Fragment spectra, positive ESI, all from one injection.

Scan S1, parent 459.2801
87.0453:67 89.0605:895[C4H9O2+] 90.0641:34 131.0695:43[C6H11O3+] 133.0863:999[C6H13O3+] 134.0896:70 177.1116:220[C8H17O4+]
ID: decaethylene glycol, OCCOCCOCCOCCOCCOCCOCCOCCOCCOCCO; C20H42O11, [M+H]+. No standard was run. Class: Organooxygen compounds. Estimated probability 0.91. Retention 195 s.
Ranked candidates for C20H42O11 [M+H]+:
decaethylene glycol, OCCOCCOCCOCCOCCOCCOCCOCCOCCOCCO, p=0.91
none of these, p=0.09

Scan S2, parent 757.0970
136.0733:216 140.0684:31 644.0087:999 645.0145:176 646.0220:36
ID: Formula only (level 4): C26H19F3N8O16, [M+H]+. Retention 90 s.

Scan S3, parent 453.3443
100.1128:245[C6H14N+] 101.1155:21 209.1646:256[C12H21N2O+] 210.1690:35 227.1752:999[C12H23N2O2+] 228.1774:131
ID: Ion formula C24H45N4O4+; adduct and structure open. Estimated probability 0.91. Retention 118 s.

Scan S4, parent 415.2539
87.0457:65 89.0603:999[C4H9O2+] 90.0638:113 133.0860:830[C6H13O3+] 134.0895:61 177.1111:146[C8H17O4+]
ID: Nonaethylene glycol, OCCOCCOCCOCCOCCOCCOCCOCCOCCO; C18H38O10, [M+H]+. No standard was run. Estimated probability 0.92. Retention 188 s.
Ranked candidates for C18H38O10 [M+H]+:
Nonaethylene glycol, OCCOCCOCCOCCOCCOCCOCCOCCOCCO, p=0.92
none of these, p=0.08

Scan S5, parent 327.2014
87.0443:35 89.0600:999[C4H9O2+] 90.0633:78 133.0861:770[C6H13O3+] 134.0890:37 177.1137:190 327.2046:35[C14H31O8+ precursor]
ID: heptaethylene glycol, OCCOCCOCCOCCOCCOCCOCCO; C14H30O8, [M+H]+. No standard was run. Class: Organooxygen compounds. Estimated probability 0.99. Retention 169 s.
Ranked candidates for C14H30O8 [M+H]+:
heptaethylene glycol, OCCOCCOCCOCCOCCOCCOCCO, p=0.99
none of these, p=0.01

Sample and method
Source given for the study: Marine Sediment
Mass spectrometer: impact
This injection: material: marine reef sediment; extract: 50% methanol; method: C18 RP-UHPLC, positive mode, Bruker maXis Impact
Study: SEED Sediment Samples Dec 2018
Keywords: Marine Sediment, Reef, Soil
MassIVE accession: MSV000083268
